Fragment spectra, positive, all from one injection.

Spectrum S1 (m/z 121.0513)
40.0178:313[C2H2N+ (loss of C3H3N3)] 43.0284:41 52.0177:179[C3H2N+ (loss of C2H3N3)] 67.0290:999[C3H3N2+ (loss of C2H2N2)] 67.0728:13 77.0125:14 94.0397:275[C4H4N3+ (loss of HCN)] 121.0509:37[C5H5N4+ precursor]
Interpretation: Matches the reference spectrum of Purine. Formula C5H4N4, ion [M+H]+, structure c1ncc2nc[nH]c2n1. Belongs to Organoheterocyclic compounds > Imidazopyrimidines. RT 15.3 min.

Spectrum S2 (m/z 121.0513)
40.0174:440[C2H2N+ (loss of C3H3N3)] 43.0287:25 52.0177:212[C3H2N+ (loss of C2H3N3)] 67.0286:999[C3H3N2+ (loss of C2H2N2)] 77.0139:29 94.0395:255[C4H4N3+ (loss of HCN)] 121.0504:38[C5H5N4+ precursor]
Interpretation: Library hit: Purine; C5H4N4; [M+H]+; c1ncc2nc[nH]c2n1. Belongs to Organoheterocyclic compounds / Imidazopyrimidines. RT 15.4 min.

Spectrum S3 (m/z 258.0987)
43.0170:12 57.0327:12 61.0275:20 69.0334:10 73.0278:31 84.0800:10 85.0278:38[C4H5O2+] 96.0438:800[C5H6NO+] 97.0280:14 104.1067:21 110.0598:17 127.0383:12 136.0400:12 168.0653:169[C8H10NO3+ (loss of C3H6O3)] 198.0757:33[C9H12NO4+ (loss of C2H4O2)] 212.0919:10 240.0861:8 258.0968:999[C11H16NO6+ precursor]
Interpretation: Ion C11H16NO6+; neutral C11H15NO6, RDBE 5; structure open. RT 15.4 min.

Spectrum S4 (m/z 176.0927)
41.0380:571[C3H5+] 42.0335:130[C2H4N+] 43.0174:707[C2H3O+] 43.0538:290[C3H7+] 44.9966:33 45.0332:999[C2H5O+] 53.0379:25 56.0489:56[C3H6N+] 58.0642:82[C3H8N+] 59.0725:64 68.0489:141[C4H6N+] 69.0334:424[C4H5O+] 70.0646:880[C4H8N+] 71.0673:26 80.0488:28 86.0602:138[C4H8NO+ (loss of C3H6O3)] 87.0438:189[C4H7O2+ (loss of C3H7NO2)] 98.0596:80[C5H8NO+ (loss of C2H6O3)]
Interpretation: Ion C7H14NO4+, likely [M+H]+ of C7H13NO4; structure open. Estimated probability 0.99. RT 15.4 min.
Chance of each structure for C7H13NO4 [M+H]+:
  22% Spermidic acid, O=C(O)CCCNCCC(=O)O
  3% 4-[(2-methoxyacetyl)amino]butanoic acid, COCC(=O)NCCCC(=O)O
  75% not listed

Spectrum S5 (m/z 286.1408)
59.0600:8 70.0649:140[C4H8N+] 84.0803:7 86.0592:22[C4H8NO+] 114.0544:8 116.0688:7 127.0864:120[C6H11N2O+] 130.0874:6 132.0664:8 142.0484:21 155.0812:186[C7H11N2O2+] 185.0925:8 187.1068:10 189.0868:510[C7H13N2O4+ (loss of C5H7NO)] 189.1600:13 211.1102:11 229.1155:9 286.1395:999[C12H20N3O5+ precursor]
Interpretation: Ion C12H20N3O5+, likely [M+H]+ of C12H19N3O5; structure open. Class: Carboxylic acids and derivatives. Estimated probability 0.99. RT 15.5 min.
Chance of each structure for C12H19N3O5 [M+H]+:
  25% Glycyl-prolyl-hydroxyproline, NCC(=O)N1CCCC1C(=O)N1CC(O)CC1C(=O)O
  8% O=C(O)CNC(=O)C1CC(O)CN1C(=O)C1CCCN1
  7% O=C(NCC(=O)N1CC(O)CC1C(=O)O)C1CCCN1 (in silico)
  60% not listed

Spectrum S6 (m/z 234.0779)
41.0374:327 42.0330:476[C2H4N+] 43.0170:999[C2H3O+] 44.0130:331[CH2NO+] 44.0485:364[C2H6N+] 55.0556:566 58.0648:593[C3H8N+] 59.0352:330 69.0330:360[C4H5O+] 70.0650:617[C4H8N+] 72.0810:612[C4H10N+] 80.0492:319[C5H6N+] 81.0324:346[C5H5O+] 82.0633:662[C3H9NNa+] 85.0281:472[C4H5O2+] 87.0306:458 98.0610:485 144.0616:381
Interpretation: The ion is C7H17NNaO4S+. This ion alone may not settle the call. Estimated probability 0.96. RT 15.6 min.

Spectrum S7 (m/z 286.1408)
70.0648:184[C4H8N+] 86.0596:23[C4H8NO+] 116.0677:7 127.0862:75[C6H11N2O+] 132.0657:9 142.0502:21 155.0813:108[C7H11N2O2+] 185.0890:6 189.0867:518[C7H13N2O4+ (loss of C5H7NO)] 189.1583:7 211.1088:23 227.1367:6 229.1197:6 286.1396:999[C12H20N3O5+ precursor]
Interpretation: Ion C12H20N3O5+, likely [M+H]+ of C12H19N3O5; structure open. Class: Carboxylic acids and derivatives. Estimated probability 1.00. RT 15.6 min.
Chance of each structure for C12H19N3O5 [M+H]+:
  25% Glycyl-prolyl-hydroxyproline, NCC(=O)N1CCCC1C(=O)N1CC(O)CC1C(=O)O
  8% O=C(O)CNC(=O)C1CC(O)CN1C(=O)C1CCCN1
  7% O=C(NCC(=O)N1CC(O)CC1C(=O)O)C1CCCN1 (in silico)
  60% not listed

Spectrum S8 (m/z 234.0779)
112.0728:174[C4H11NNaO+] 144.9927:645[C3H6NaO3S+ (loss of C4H11NO)] 216.0867:15 234.0768:999[C7H17NNaO4S+ precursor]
Interpretation: Ion C7H17NNaO4S+, likely [M+Na]+ of C7H17NO4S; structure open. Class: Organic sulfonic acids and derivatives. Estimated probability 0.99. RT 15.6 min.
Chance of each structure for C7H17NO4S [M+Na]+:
  54% C[N+](C)(CCO)CCCS(=O)(=O)[O-]
  46% not listed

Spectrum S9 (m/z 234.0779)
56.0490:22 60.0805:26 69.0332:24 84.0443:33 85.0283:30 85.0645:24 86.0601:46[C4H8NO+] 87.0435:25 97.0269:28 112.0724:137[C4H11NNaO+] 114.0561:19 116.0685:39 139.0386:49 144.9926:999[C3H6NaO3S+ (loss of C4H11NO)] 161.0660:20 170.0807:31 216.1203:32 234.0762:217[C7H17NNaO4S+ precursor]
Interpretation: Ion C7H17NNaO4S+, likely [M+Na]+ of C7H17NO4S; structure open. Class: Organic sulfonic acids and derivatives. Estimated probability 0.93. RT 15.6 min.
Chance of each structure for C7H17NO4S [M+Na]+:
  54% C[N+](C)(CCO)CCCS(=O)(=O)[O-]
  46% not listed

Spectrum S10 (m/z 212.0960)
41.0382:114[C3H5+] 44.0491:7 45.0331:37[C2H5O+] 46.0648:48[C2H8N+] 58.0648:111[C3H8N+] 59.0489:97[C3H7O+] 72.0806:245[C4H10N+] 86.0963:8 88.0754:33[C4H10NO+] 90.0912:359[C4H12NO+] 123.0108:378[C3H7O3S+ (loss of C4H11NO)] 130.1220:11 166.0524:9 168.0687:168[C5H14NO3S+ (loss of C2H4O)] 212.0953:999[C7H18NO4S+ precursor]
Interpretation: The ion is C7H18NO4S+. Class: Organic sulfonic acids and derivatives. Estimated probability 1.00. RT 15.7 min.

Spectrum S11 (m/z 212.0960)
41.0382:488[C3H5+] 42.0336:37 44.0491:159[C2H6N+] 45.0331:170[C2H5O+] 46.0647:95[C2H8N+] 56.0491:21 57.0571:31 58.0649:999[C3H8N+] 59.0489:77[C3H7O+] 59.0704:12 70.0650:43[C4H8N+] 72.0805:242[C4H10N+] 86.0960:30 88.0754:152[C4H10NO+] 90.0909:13 123.0106:47[C3H7O3S+ (loss of C4H11NO)]
Interpretation: The ion is C7H18NO4S+. Class: Organic sulfonic acids and derivatives. Estimated probability 0.98. RT 15.7 min.

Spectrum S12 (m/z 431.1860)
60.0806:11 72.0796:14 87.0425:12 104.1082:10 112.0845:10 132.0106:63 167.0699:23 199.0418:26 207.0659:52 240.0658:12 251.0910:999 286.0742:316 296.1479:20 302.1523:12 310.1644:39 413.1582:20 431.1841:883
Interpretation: Unassigned. RT 15.9 min.

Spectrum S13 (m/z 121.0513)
40.0176:329[C2H2N+ (loss of C3H3N3)] 43.0284:41 52.0177:143[C3H2N+ (loss of C2H3N3)] 53.0126:13 67.0287:999[C3H3N2+ (loss of C2H2N2)] 77.0122:21 94.0397:225[C4H4N3+ (loss of HCN)] 121.0498:27[C5H5N4+ precursor]
Interpretation: Neutral formula C5H4N4 ([M+H]+); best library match Purine, SMILES c1ncc2nc[nH]c2n1. Class: Organoheterocyclic compounds / Imidazopyrimidines. RT 15.9 min.

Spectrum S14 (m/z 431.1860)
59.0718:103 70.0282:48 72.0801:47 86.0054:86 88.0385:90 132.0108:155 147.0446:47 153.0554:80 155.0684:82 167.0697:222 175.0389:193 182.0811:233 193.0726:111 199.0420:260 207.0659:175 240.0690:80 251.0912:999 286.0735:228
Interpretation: No annotation. RT 15.9 min.

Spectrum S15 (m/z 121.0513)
40.0176:353[C2H2N+ (loss of C3H3N3)] 43.0281:31 52.0178:254[C3H2N+ (loss of C2H3N3)] 67.0288:999[C3H3N2+ (loss of C2H2N2)] 77.0124:43 94.0397:276[C4H4N3+ (loss of HCN)] 121.0504:39[C5H5N4+ precursor]
Interpretation: Purine, C5H4N4, [M+H]+, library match (level 2). SMILES c1ncc2nc[nH]c2n1. Belongs to Organoheterocyclic compounds / Imidazopyrimidines. RT 15.9 min.

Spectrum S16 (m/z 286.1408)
41.0377:14 58.0646:21 68.0494:119[C4H6N+] 70.0648:999[C4H8N+] 84.0804:12 86.0598:388[C4H8NO+] 114.0547:32 185.0929:14
Interpretation: Ion C12H20N3O5+, likely [M+H]+ of C12H19N3O5; structure open. Class: Carboxylic acids and derivatives. Estimated probability 1.00. RT 16.0 min.
Chance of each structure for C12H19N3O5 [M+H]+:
  48% O=C(O)CNC(=O)C1CC(O)CN1C(=O)C1CCCN1
  4% Glycyl-prolyl-hydroxyproline, NCC(=O)N1CCCC1C(=O)N1CC(O)CC1C(=O)O
  48% not listed

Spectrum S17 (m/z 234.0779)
112.0731:169[C4H11NNaO+] 144.9928:621[C3H6NaO3S+ (loss of C4H11NO)] 168.0663:10 188.0923:7 216.0867:12 234.0769:999[C7H17NNaO4S+ precursor]
Interpretation: Ion C7H17NNaO4S+, likely [M+Na]+ of C7H17NO4S; structure open. Class: Organic sulfonic acids and derivatives. Estimated probability 0.99. RT 16.0 min.
Chance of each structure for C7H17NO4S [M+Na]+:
  54% C[N+](C)(CCO)CCCS(=O)(=O)[O-]
  46% not listed

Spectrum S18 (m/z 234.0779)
41.0382:999[C3H5+] 42.0336:618[C2H4N+] 44.0484:666[C2H6N+] 45.0333:460[C2H5O+] 54.0332:320[C3H4N+] 56.0488:663[C3H6N+] 58.0638:494 60.0435:504[C2H6NO+] 69.0330:817[C4H5O+] 70.0658:902[C4H8N+] 71.0477:439 72.0813:732[C4H10N+] 84.0424:359[C2H7NNaO+] 84.0799:562[C5H10N+] 94.0655:453[C6H8N+] 112.0730:355[C4H11NNaO+] 114.0529:355[C3H9NNaO2+] 127.0522:316
Interpretation: The ion is C7H17NNaO4S+. This ion alone may not settle the call. Estimated probability 0.96. RT 16.1 min.

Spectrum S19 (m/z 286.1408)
42.0331:12 53.0381:20 58.0641:21 67.0522:14 68.0492:121[C4H6N+] 69.0337:15 70.0647:999[C4H8N+] 84.0806:19 85.0753:11 86.0600:494[C4H8NO+] 87.0428:13 96.0680:14 108.0453:15 109.0522:16 114.0553:18 124.0390:27 185.0903:11 189.0858:22
Interpretation: Ion C12H20N3O5+, likely [M+H]+ of C12H19N3O5; structure open. Class: Carboxylic acids and derivatives. Estimated probability 0.99. RT 16.1 min.
Chance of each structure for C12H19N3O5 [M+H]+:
  48% O=C(O)CNC(=O)C1CC(O)CN1C(=O)C1CCCN1
  4% Glycyl-prolyl-hydroxyproline, NCC(=O)N1CCCC1C(=O)N1CC(O)CC1C(=O)O
  48% not listed

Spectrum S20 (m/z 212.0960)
41.0382:128[C3H5+] 44.0493:11 45.0332:36[C2H5O+] 46.0646:51[C2H8N+] 58.0648:112[C3H8N+] 59.0488:97[C3H7O+] 70.0649:5 72.0805:236[C4H10N+] 86.0970:10 88.0755:43[C4H10NO+] 90.0913:382[C4H12NO+] 123.0109:392[C3H7O3S+ (loss of C4H11NO)] 130.1222:14 166.0526:12 168.0689:164[C5H14NO3S+ (loss of C2H4O)] 212.0953:999[C7H18NO4S+ precursor]
Interpretation: The ion is C7H18NO4S+. Class: Organic sulfonic acids and derivatives. Estimated probability 1.00. RT 16.1 min.

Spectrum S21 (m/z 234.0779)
86.0597:10 112.0731:143[C4H11NNaO+] 144.9930:654[C3H6NaO3S+ (loss of C4H11NO)] 188.0924:9 216.0873:10 234.0771:999[C7H17NNaO4S+ precursor]
Interpretation: Ion C7H17NNaO4S+, likely [M+Na]+ of C7H17NO4S; structure open. Class: Organic sulfonic acids and derivatives. Estimated probability 0.99. RT 16.1 min.
Chance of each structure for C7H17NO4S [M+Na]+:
  54% C[N+](C)(CCO)CCCS(=O)(=O)[O-]
  46% not listed

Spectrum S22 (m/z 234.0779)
41.0376:418[C3H5+] 42.0330:183[C2H4N+] 44.0497:333[C2H6N+] 45.0326:327[C2H5O+] 55.0533:144[C4H7+] 56.0489:999[C3H6N+] 58.0281:323[C2H4NO+] 58.0646:448[C3H8N+] 62.9264:146 68.0480:166 69.0331:355[C4H5O+] 72.0801:241[C4H10N+] 73.0272:184 84.0796:398 85.0279:479[C4H5O2+] 86.0592:325[C4H8NO+] 87.0311:134 98.0578:130[C3H9NNaO+]
Interpretation: The ion is C7H17NNaO4S+. This ion alone may not settle the call. Estimated probability 0.96. RT 16.1 min.

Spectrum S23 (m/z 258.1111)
44.0491:24[C2H6N+] 45.0328:328[C2H5O+] 45.0563:34 56.0488:82[C3H6N+] 57.0332:36[C3H5O+] 58.0643:31[C3H8N+ dimethyliminium] 59.0729:37 60.0803:451[C3H10N+ protonated trimethylamine] 70.0638:19 71.0727:348 80.9730:56[H2O3P+] 86.0960:999[C5H12N+] 96.0432:27 98.9836:538[H4O4P+] 104.1066:476[C5H14NO+ choline] 124.9995:635[C2H6O4P+] 137.0701:18 166.0621:74[C5H13NO3P+ (*P(=O)([O-])OCC[N+](C)(C)C)]
Interpretation: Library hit: Glycero-3-phosphocholine; C8H20NO6P; [M+H]+; C[N+](C)(C)CCOP(=O)([O-])OCC(O)CO. (Glycerophospholipids). RT 16.3 min.

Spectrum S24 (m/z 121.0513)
40.0174:419[C2H2N+ (loss of C3H3N3)] 42.0333:26 43.0283:63 52.0179:212[C3H2N+ (loss of C2H3N3)] 53.0132:13 67.0287:999[C3H3N2+ (loss of C2H2N2)] 67.0597:13 68.0306:10 77.0137:51 94.0397:276[C4H4N3+ (loss of HCN)] 121.0498:69[C5H5N4+ precursor]
Interpretation: Putatively Purine (C5H4N4, [M+H]+): c1ncc2nc[nH]c2n1. Compound class: Organoheterocyclic compounds / Imidazopyrimidines. RT 16.4 min.

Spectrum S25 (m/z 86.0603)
41.0381:431[C3H5+ (loss of CH3NO)] 42.0332:33 43.0179:13 43.0406:10 57.0577:30 58.0647:327[C3H8N+ (loss of CO)] 68.0492:999[C4H6N+ (loss of H2O)] 86.0595:114[C4H8NO+ precursor]
Interpretation: The ion is C4H8NO+. Estimated probability 1.00. RT 16.4 min.

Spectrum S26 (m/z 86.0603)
41.0249:182 41.0384:999[C3H5+ (loss of CH3NO)] 42.0336:744[C2H4N+ (loss of C2H4O)] 42.0688:17 43.0168:113[C2H3O+ (loss of C2H5N)] 43.0415:292 44.0123:39 56.0490:27 57.0597:24 67.0399:96 68.0490:552[C4H6N+ (loss of H2O)]
Interpretation: The ion is C4H8NO+. Estimated probability 1.00. RT 16.4 min.

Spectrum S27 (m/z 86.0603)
41.0383:99[C3H5+ (loss of CH3NO)] 58.0646:559[C3H8N+ (loss of CO)] 68.0492:902[C4H6N+ (loss of H2O)] 68.0937:12 86.0599:999[C4H8NO+ precursor]
Interpretation: Ion C4H8NO+, likely [M+H]+ of C4H7NO; structure open. Estimated probability 0.91. RT 16.5 min.

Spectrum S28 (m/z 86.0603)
41.0380:443[C3H5+ (loss of CH3NO)] 42.0328:14 43.0412:12 44.0489:23 56.0496:28 57.0570:30 58.0646:342[C3H8N+ (loss of CO)] 68.0491:999[C4H6N+ (loss of H2O)] 86.0597:112[C4H8NO+ precursor]
Interpretation: The ion is C4H8NO+. Estimated probability 1.00. RT 16.5 min.

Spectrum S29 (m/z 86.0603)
41.0383:999[C3H5+ (loss of CH3NO)] 42.0331:649[C2H4N+ (loss of C2H4O)] 43.0181:135[C2H3O+ (loss of C2H5N)] 43.0407:55 57.0544:41 67.0405:120 68.0492:493[C4H6N+ (loss of H2O)]
Interpretation: The ion is C4H8NO+. Estimated probability 1.00. RT 16.5 min.

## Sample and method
Source: Mus musculus
Acquired on: Agilent 6545 series quadrupole
Strain: C57BL/6
Time: day 14
Mouse group: B
Material: feces
Title: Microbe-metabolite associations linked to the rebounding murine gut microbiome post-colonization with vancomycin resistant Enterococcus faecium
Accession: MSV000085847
